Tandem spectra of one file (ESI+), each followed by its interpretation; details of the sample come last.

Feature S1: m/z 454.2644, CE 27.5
69.0343 (14, C4H5O+), 71.0498 (4, C4H7O+), 81.0341 (10, C5H5O+), 85.0291 (67, C4H5O2+), 97.0289 (24, C5H5O2+), 99.0446 (24, C5H7O2+), 103.0395 (77, C4H7O3+), 109.0287 (9, C6H5O2+), 127.0392 (100, C6H7O3+), 145.0496 (52, C6H9O4+), 163.0601 (38, C6H11O5+), 271.0816 (4), 289.0908 (5), 307.1024 (18)
Annotation: C20H40NO10+; most likely C20H36O10 as [M+NH4]+. No structure assigned. Likely class: Saccharolipids. (p = 0.99).
Chance of each structure for C20H36O10 [M+NH4]+: CCCCCC(CC)OC1OC(COC(=O)CC(C)(O)CC(=O)O)C(O)C(O)C1O (0.16); CCCCCCCCOC1OC(COC(=O)CC(C)(O)CC(=O)O)C(O)C(O)C1O (in silico) (0.03); other (0.81)

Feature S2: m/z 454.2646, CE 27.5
69.0343 (8, C4H5O+), 81.0343 (5, C5H5O+), 85.0291 (71, C4H5O2+), 97.0289 (23, C5H5O2+), 99.0445 (19, C5H7O2+), 103.0395 (82, C4H7O3+), 109.0288 (14, C6H5O2+), 127.0391 (100, C6H7O3+), 145.0496 (32, C6H9O4+), 163.0600 (27, C6H11O5+), 205.0702 (8, C8H13O6+), 289.0918 (12), 307.1023 (36)
Annotation: C20H40NO10+; most likely C20H36O10 as [M+NH4]+. No structure assigned. Likely class: Saccharolipids. (p = 0.99).
Chance of each structure for C20H36O10 [M+NH4]+: CCCCCC(CC)OC1OC(COC(=O)CC(C)(O)CC(=O)O)C(O)C(O)C1O (0.16); CCCCCCCCOC1OC(COC(=O)CC(C)(O)CC(=O)O)C(O)C(O)C1O (in silico) (0.03); other (0.81)

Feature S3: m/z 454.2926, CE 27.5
57.0344 (4), 57.0708 (24, C4H9+), 62.0609 (21, C2H8NO+), 71.0863 (16, C5H11+), 81.0705 (7, C6H9+), 83.0864 (3), 85.1018 (14, C6H13+), 95.0861 (10, C7H11+), 109.1016 (9, C8H13+), 282.2802 (19, C18H36NO+), 313.2733 (100, C19H37O3+), 393.2390 (9), 436.2825 (22, C21H43NO6P+), 454.2938 (23, precursor)
Annotation: Lipid: LPE 16:0 (C21H44NO7P, [M+H]+).

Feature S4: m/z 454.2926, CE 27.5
57.0344 (9, C3H5O+), 57.0708 (29, C4H9+), 67.0551 (5, C5H7+), 69.0706 (5, C5H9+), 71.0863 (23, C5H11+), 81.0706 (9, C6H9+), 83.0863 (7, C6H11+), 85.1018 (16, C6H13+), 89.0605 (4), 95.0860 (12, C7H11+), 97.1018 (5, C7H13+), 109.1016 (6, C8H13+), 282.2788 (3), 313.2736 (100, C19H37O3+)
Annotation: lysophosphatidylethanolamine; LPE 16:0; C21H44NO7P; [M+H]+.

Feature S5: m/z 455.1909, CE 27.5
69.0343 (59, C4H5O+), 81.0342 (22, C5H5O+), 85.0291 (37, C4H5O2+), 87.0083 (18, C3H3O3+), 109.0287 (21, C6H5O2+), 121.1016 (20, C9H13+), 123.0806 (46, C8H11O+), 127.0390 (29, C6H7O3+), 137.0960 (19, C9H13O+), 151.0752 (22, C9H11O2+), 165.0910 (41, C10H13O2+), 165.1274 (27, C11H17O+), 189.1276 (52, C13H17O+), 207.1380 (100, C13H19O2+)
Annotation: Ion formula C22H31O10+; adduct and structure open. (p = 0.99).

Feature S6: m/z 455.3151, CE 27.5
81.0705 (33, C6H9+), 93.0705 (39, C7H9+), 95.0861 (53, C7H11+), 107.0859 (39, C8H11+), 109.1016 (47, C8H13+), 119.0857 (41, C9H11+), 121.1014 (32, C9H13+), 131.0856 (36, C10H11+), 145.1015 (36, C11H13+), 173.1326 (81, C13H17+), 187.1479 (63, C14H19+), 205.1589 (79, C14H21O+), 233.1533 (100, C15H21O2+), 437.2979 (35)
Annotation: C29H43O4+; most likely C29H42O4 as [M+H]+. No structure assigned. (p = 0.74).

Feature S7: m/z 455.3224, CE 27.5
60.0453 (2), 70.0660 (20, C4H8N+), 72.0816 (9, C4H10N+), 84.0815 (5, C5H10N+), 86.0971 (58, C5H12N+), 96.0816 (3), 110.0715 (4), 114.0918 (2), 116.0710 (100, C5H10NO2+), 129.1030 (3), 227.1752 (37, C12H23N2O2+), 229.1545 (72, C11H21N2O3+), 324.2660 (2), 393.0834 (4)
Annotation: C23H43N4O5+; most likely C23H42N4O5 as [M+H]+. No structure assigned. Likely class: Polypeptides. (p = 0.95).

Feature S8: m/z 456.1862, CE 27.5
69.0343 (22, C4H5O+), 85.0290 (24, C4H5O2+), 87.0447 (16, C4H7O2+), 97.0290 (20, C5H5O2+), 115.0394 (13, C5H7O3+), 144.0808 (61, C10H10N+), 158.0964 (57, C11H12N+), 162.0912 (31, C10H12NO+), 184.0755 (19, C12H10NO+), 186.0913 (100, C12H12NO+), 204.1018 (94, C12H14NO2+), 276.1227 (22, C15H18NO4+), 294.1335 (36, C15H20NO5+), 306.1328 (19)
Annotation: Ion formula C21H30NO10+; adduct and structure open. (p = 1.00).

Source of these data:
Species named by the depositors: Astragalus membranaceus
Mass spectrometer: Q Exactive
Title: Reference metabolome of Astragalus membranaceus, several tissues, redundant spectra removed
